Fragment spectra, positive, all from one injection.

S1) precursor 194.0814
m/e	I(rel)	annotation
58.066	22	C3H8N+
59.050	13	C3H7O+
81.034	13	C5H5O+
85.029	9	C4H5O2+
89.060	28	C4H9O2+
95.086	9	C7H11+
98.060	24	C5H8NO+
106.065	8	C7H8N+
107.086	9	C8H11+
108.044	15	C6H6NO+
110.060	8	C6H8NO+
125.964	12
126.115	11
133.086	12
134.060	12	C8H8NO+
135.044	100	C8H7O2+
136.075	9	C8H10NO+
141.971	9
148.040	12	C8H6NO2+
148.076	16	C9H10NO+
149.071	10
149.962	8
150.092	10	C9H12NO+
152.071	9	C8H10NO2+
170.973	12
176.071	23	C10H10NO2+
178.087	10
194.081	50	precursor
Result: Composition C10H12NO3+; not identified further. Elutes at 57 s.

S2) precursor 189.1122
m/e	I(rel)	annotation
55.055	18	C4H7+
57.034	97	C3H5O+
61.029	14	C2H5O2+
67.055	9	C5H7+
69.070	23	C5H9+
71.050	30	C4H7O+
73.065	7	C4H9O+
81.034	9	C5H5O+
81.070	7	C6H9+
83.086	5	C6H11+
94.065	9
95.049	5	C6H7O+
97.029	7	C5H5O2+
97.065	5	C6H9O+
107.086	7	C8H11+
109.101	17	C8H13+
111.081	9	C7H11O+
117.055	100	C5H9O3+
118.058	6
125.096	11	C8H13O+
135.117	6
137.060	5	C8H9O2+
153.091	6	C9H13O2+
155.107	14
171.138	8
172.097	7
173.118	9
189.111	6	precursor
Result: Likely formula C9H16O4 ([M+H]+, ion C9H17O4+). Elutes at 79 s.

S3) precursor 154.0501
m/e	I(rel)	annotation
58.066	9
59.073	8
67.055	12	C5H7+
68.050	5	C4H6N+
80.050	24	C5H6N+
81.034	14	C5H5O+
81.070	5
83.049	6	C5H7O+
95.049	6	C6H7O+
95.086	6
96.081	6
97.065	4
107.060	14
108.044	100	C6H6NO+
108.081	12
109.029	10	C6H5O2+
109.048	8
109.065	5
109.101	11
110.060	6	C6H8NO+
112.076	4
113.964	4
125.071	25
126.055	69	C6H8NO2+
127.058	5
135.092	5
136.076	16
154.050	4	precursor
Result: Likely formula C7H7NO3 ([M+H]+, ion C7H8NO3+). Elutes at 76 s.

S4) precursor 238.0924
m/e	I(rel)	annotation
55.018	29	C3H3O+
57.071	3
59.013	3
67.055	3
68.050	3
73.029	97	C3H5O2+
74.032	4
81.034	3
84.960	3
87.044	100	C4H7O2+
88.048	6
93.070	3
94.065	3
97.028	3
105.055	40	C4H9O3+
111.044	3
115.941	3
123.081	3
127.039	3
145.065	3
148.076	3
161.044	9	C6H9O5+
189.039	5	C7H9O6+
190.017	3
197.092	3
207.050	8	C7H11O7+
220.097	5
221.066	17	C8H13O7+
Result: Composition C8H16NO7+; not identified further. Elutes at 73 s.

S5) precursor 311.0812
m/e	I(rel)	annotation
68.050	5	C4H6N+
92.050	22	C6H6N+
108.044	52	C6H6NO+
109.048	3
110.060	4	C6H8NO+
127.050	4	C5H7N2O2+
154.061	4	C6H8N3O2+
155.069	7
156.011	83	C6H6NO2S+
156.077	100	C6H10N3O2+
157.015	6
157.080	7
158.007	2
173.058	4
218.023	13	C6H8N3O4S+
230.080	4
245.104	22	C12H13N4O2+
246.107	3
311.081	97	precursor
Result: Level 2: Sulfadimethoxine | C12H14N4O4S | [M+H]+ | COc1cc(NS(=O)(=O)c2ccc(N)cc2)nc(OC)n1 The isomer Sulfadoxine (COc1ncnc(NS(=O)(=O)c2ccc(N)cc2)c1OC) fits about as well. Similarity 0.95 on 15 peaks. Elutes at 188 s.

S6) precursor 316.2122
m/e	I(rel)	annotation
62.061	6	C2H8NO+
81.070	6	C6H9+
84.081	3
102.091	100	C5H12NO+
103.095	5
115.039	5	C5H7O3+
123.117	22	C9H15+
128.107	3
316.212	30	precursor
Result: Likely formula C16H29NO5 ([M+H]+, ion C16H30NO5+). Class: Fatty Acyls. Elutes at 79 s.
Structure candidates for C16H29NO5 [M+H]+, most likely first: COC(=O)CCC(=O)OCCN1C(C)(C)CC(O)CC1(C)C (0.11) | CC1(C)CC(OC(=O)CCCC(=O)O)CC(C)(C)N1CCO (in silico) (0.03) | COC(=O)CCC(=O)OC1CC(C)(C)N(CCO)C(C)(C)C1 (in silico) (0.03) | none of these (0.83)

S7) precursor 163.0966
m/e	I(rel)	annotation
55.055	3
57.034	19	C3H5O+
57.070	3
60.045	3
61.029	13	C2H5O2+
69.034	24	C4H5O+
71.050	100	C4H7O+
72.045	3
72.053	7
73.029	11	C3H5O2+
74.060	4
75.044	10	C3H7O2+
81.034	4
85.029	19	C4H5O2+
89.060	31	C4H9O2+
91.039	7	C3H7O3+
97.029	7	C5H5O2+
99.044	8	C5H7O2+
101.060	4	C5H9O2+
116.071	11
117.055	26	C5H9O3+
122.060	4
129.055	5	C6H9O3+
134.081	7
135.008	3
136.076	7
144.066	7
145.086	31	C7H13O3+
Result: Composition C7H15O4+; not identified further. Elutes at 71 s.

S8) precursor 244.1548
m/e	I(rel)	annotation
55.003	4
55.055	8	C4H7+
59.077	5
77.889	5
82.010	6
83.049	14	C5H7O+
84.053	7
85.029	100	C4H5O2+
95.086	10	C7H11+
102.092	11	C5H12NO+
109.101	6	C8H13+
133.977	6
138.065	7
159.047	6
168.001	6
185.081	19	C9H13O4+
244.155	21	precursor
Result: Composition C12H22NO4+; not identified further. Class: Fatty Acyls. Elutes at 65 s.

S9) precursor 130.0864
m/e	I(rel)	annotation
55.055	22	C4H7+
57.034	25	C3H5O+
67.055	22	C5H7+
71.930	18
72.938	16
74.097	17	C4H12N+
78.997	20
83.049	41	C5H7O+
84.045	74	C4H6NO+
84.081	72	C5H10N+
84.960	15
85.029	15	C4H5O2+
85.065	24	C5H9O+
88.076	22	C4H10NO+
88.953	57
89.940	36
95.049	20	C6H7O+
97.008	41
102.022	15
107.001	20
107.951	44
111.044	15
112.076	54	C6H10NO+
113.060	15	C6H9O2+
113.964	22
120.024	19
125.961	20
130.086	100	precursor
Result: Composition C6H12NO2+; not identified further. Elutes at 60 s.
Structure candidates for C6H11NO2 [M+H]+, most likely first: Nipecotic acid, O=C(O)C1CCCNC1 (0.25) | Isonipecotic acid, O=C(O)C1CCNCC1 (0.06) | 3-ethyl-3-hydroxypyrrolidin-2-one, CCC1(O)CCNC1=O (0.03) | none of these (0.66)

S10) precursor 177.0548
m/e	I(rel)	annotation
57.070	50
58.074	2
81.034	2
88.022	2
111.044	4
121.028	2
128.951	4
149.024	100	C8H5O3+
150.027	11
Result: Composition C10H9O3+; not identified further. May be an in-source fragment. Elutes at 96 s.

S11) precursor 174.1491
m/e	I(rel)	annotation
55.055	6	C4H7+
57.070	14	C4H9+
67.055	10	C5H7+
72.081	83	C4H10N+
80.050	35	C5H6N+
81.034	6	C5H5O+
83.049	9	C5H7O+
85.065	6	C5H9O+
90.091	11	C4H12NO+
95.086	7	C7H11+
97.065	14	C6H9O+
100.112	19	C6H14N+
109.101	10	C8H13+
112.076	9	C6H10NO+
125.003	10
126.055	11
128.071	7
128.144	9	C8H18N+
129.091	100	C7H13O2+
130.095	7
132.903	8
133.927	8
138.055	9
139.075	13
146.081	9
148.076	7
158.082	10
174.149	24	precursor
Result: Likely formula C9H19NO2 ([M+H]+, ion C9H20NO2+). Elutes at 59 s.

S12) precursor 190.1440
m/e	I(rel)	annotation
59.050	33	C3H7O+
67.055	36	C5H7+
73.029	32	C3H5O2+
81.034	49	C5H5O+
85.029	35	C4H5O2+
88.076	26
96.045	73
97.029	38	C5H5O2+
98.060	26
105.963	37
108.044	36
109.101	94	C8H13+
111.044	37
113.060	30	C6H9O2+
116.071	23
122.060	34
126.055	23
128.071	27
128.107	100
137.096	26	C9H13O+
144.066	52
155.070	27
155.107	34	C9H15O2+
162.076	36
162.091	23
172.097	43
173.071	35
173.117	69	C9H17O3+
Result: Composition C9H20NO3+; not identified further. Elutes at 59 s.

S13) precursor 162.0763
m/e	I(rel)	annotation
57.070	11	C4H9+
60.045	14	C2H6NO+
61.029	20	C2H5O2+
69.034	18	C4H5O+
70.066	8	C4H8N+
71.050	7	C4H7O+
72.045	10	C3H6NO+
73.029	25	C3H5O2+
74.060	27	C3H8NO+
81.034	6	C5H5O+
84.045	6	C4H6NO+
84.960	14
85.029	39	C4H5O2+
87.044	6	C4H7O2+
88.076	8	C4H10NO+
89.060	6	C4H9O2+
96.045	11	C5H6NO+
97.028	13	C5H5O2+
98.060	10	C5H8NO+
99.044	16	C5H7O2+
103.039	9	C4H7O3+
116.071	100	C5H10NO2+
117.055	29	C5H9O3+
117.074	6
126.055	10	C6H8NO2+
134.081	32	C5H12NO3+
144.066	43	C6H10NO3+
162.076	24	precursor
Result: Composition C6H12NO4+; not identified further. Elutes at 123 s.

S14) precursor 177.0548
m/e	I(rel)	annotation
57.070	2
81.034	3
88.022	3
111.044	3
119.049	2
121.028	3
128.951	3
141.091	3
149.024	100	C8H5O3+
150.027	11
160.076	2
Result: Composition C10H9O3+; not identified further. May be an in-source fragment. Elutes at 137 s.

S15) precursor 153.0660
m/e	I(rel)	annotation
58.066	13
59.050	3
59.073	13
67.055	3
68.050	5	C4H6N+
80.050	22	C5H6N+
81.034	12	C5H5O+
83.049	3
93.070	3
95.049	3
96.081	5
98.060	4	C5H8NO+
102.022	4
107.060	14	C6H7N2+
108.044	100	C6H6NO+
108.081	9
109.029	5	C6H5O2+
109.048	4
111.081	3
112.076	3
125.071	38	C6H9N2O+
126.055	70	C6H8NO2+
129.020	3
130.017	9
135.056	5	C7H7N2O+
135.092	7
136.076	13
153.066	10	precursor
Result: Likely formula C7H8N2O2 ([M+H]+, ion C7H9N2O2+). Elutes at 76 s.

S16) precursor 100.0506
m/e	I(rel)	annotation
55.055	12
56.014	4	C2H2NO+
56.965	6
57.045	15	C2H5N2+
58.066	2
59.050	2
60.045	3
69.034	3
71.049	3
72.045	3
72.081	2
73.040	100	C2H5N2O+
79.018	5
82.065	6
83.024	10	C3H3N2O+
83.049	12
88.004	4
89.002	2
100.051	51	precursor
Result: Likely formula C3H5N3O ([M+H]+, ion C3H6N3O+). Elutes at 75 s.
Structure candidates for C3H5N3O [M+H]+, most likely first: cyanomethylurea, N#CCNC(N)=O (0.13) | 5-amino-1H-imidazol-4-ol, Nc1[nH]cnc1O (0.07) | N=C1OC(=N)C1N (in silico) (0.06) | 4-amino-1,3-dihydroimidazol-2-one, Nc1c[nH]c(=O)[nH]1 (0.05) | 2,5-dihydro-1H-1,3,5-triazin-6-one, O=C1NC=NCN1 (0.05) | none of these (0.64)

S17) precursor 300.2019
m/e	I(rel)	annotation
51.930	3
58.943	3
74.097	5
81.070	11	C6H9+
83.086	5	C6H11+
86.017	4
89.060	100	C4H9O2+ from *CCOCCO
95.042	3
133.086	44	C6H13O3+ from *CCOCCOCCO
144.125	4
152.030	4
177.112	12
180.916	4
246.913	4
283.176	40	C12H27O7+
284.178	4
Result: Hexaethylene glycol, OCCOCCOCCOCCOCCOCCO; C12H26O7, [M+NH4]+. No standard was run. Class: Organooxygen compounds. Elutes at 78 s.
Structure candidates for C12H26O7 [M+NH4]+, most likely first: Hexaethylene glycol, OCCOCCOCCOCCOCCOCCO (0.91) | none of these (0.09)

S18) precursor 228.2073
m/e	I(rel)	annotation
55.055	5	C4H7+
65.002	5	C4HO+
72.081	100	C4H10N+
73.084	7
81.070	8	C6H9+
87.109	5
95.086	8	C7H11+
100.112	13	C6H14N+
109.065	10	C7H9O+
109.101	10	C8H13+
119.903	5
123.081	9	C8H11O+
123.858	5
141.141	8
154.027	6
156.138	32	C9H18NO+
169.086	8
183.149	41	C10H19N2O+
189.063	5
211.096	8
211.255	6
Result: Composition C12H26N3O+; not identified further. Elutes at 174 s.

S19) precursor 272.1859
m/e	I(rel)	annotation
58.066	100	C3H8N+
59.069	3
67.055	4	C5H7+
69.070	2
74.097	4	C4H12N+
81.070	11	C6H9+
84.081	7	C5H10N+
84.960	3
90.977	3
95.086	4
97.065	3
112.863	2
115.039	4
121.893	2
123.117	25	C9H15+
124.120	3
140.144	11	C9H18N+
157.055	2
220.906	4
272.186	68	precursor
Result: Likely formula C14H25NO4 ([M+H]+, ion C14H26NO4+). Class: Fatty Acyls. Elutes at 82 s.
Structure candidates for C14H25NO4 [M+H]+, most likely first: COC(=O)CCC(=O)OC1CC(C)(C)NC(C)(C)C1 (0.25) | CC1(C)CC(OC(=O)CCCC(=O)O)CC(C)(C)N1 (0.23) | CC(CC(=O)OC1CC(C)(C)NC(C)(C)C1)C(=O)O (0.04) | none of these (0.48)

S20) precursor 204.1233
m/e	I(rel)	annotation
67.055	8	C5H7+
80.050	17
81.034	32	C5H5O+
81.070	11	C6H9+
85.029	15	C4H5O2+
90.977	7
95.085	8	C7H11+
99.044	6	C5H7O2+
101.060	6	C5H9O2+
108.044	7
109.065	100	C7H9O+
110.060	10
110.068	7
111.044	19	C6H7O2+
117.911	6
123.081	39	C8H11O+
126.055	13
138.055	11
141.091	14	C8H13O2+
149.024	13
151.076	13	C9H11O2+
160.076	7
169.086	77	C9H13O3+
176.071	10
187.087	31
187.096	14	C9H15O4+
188.071	11
204.123	13	precursor
Result: Composition C9H18NO4+; not identified further. Elutes at 74 s.

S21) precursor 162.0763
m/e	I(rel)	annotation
55.055	10	C4H7+
57.034	10	C3H5O+
60.045	21	C2H6NO+
61.029	59	C2H5O2+
69.034	62	C4H5O+
71.050	13	C4H7O+
72.045	17	C3H6NO+
73.029	39	C3H5O2+
74.060	41	C3H8NO+
75.044	9	C3H7O2+
81.034	14	C5H5O+
84.045	11	C4H6NO+
84.960	32
85.029	100	C4H5O2+
86.024	18	C3H4NO2+
91.039	25	C3H7O3+
96.044	16	C5H6NO+
97.029	21	C5H5O2+
98.060	14	C5H8NO+
99.044	34	C5H7O2+
103.039	22	C4H7O3+
116.071	89	C5H10NO2+
117.055	75	C5H9O3+
126.055	14	C6H8NO2+
127.039	17	C6H7O3+
134.081	63	C5H12NO3+
144.066	48	C6H10NO3+
162.076	32	precursor
Result: Composition C6H12NO4+; not identified further. Elutes at 66 s.

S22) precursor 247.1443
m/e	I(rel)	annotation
60.081	53	C3H10N+ protonated trimethylamine
84.960	3
104.068	2
117.070	2
118.065	4	C8H8N+ from *c1c[nH]c2ccccc12
124.087	3
144.081	7	C10H10N+
146.060	45	C9H8NO+
147.064	6
163.061	2
188.071	100	C11H10NO2+
189.074	14
224.928	6
247.144	4	precursor
Result: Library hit: Hypaphorine; C14H18N2O2; [M+H]+; c1ccc2[nH]cc(CC(C(=O)[O-])[N+](C)(C)C)c2c1. Isomers are not excluded. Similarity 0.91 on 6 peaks. Elutes at 68 s.

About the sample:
Organism: Homo sapiens
Acquired on: Q Exactive
Material: human milk
Accession: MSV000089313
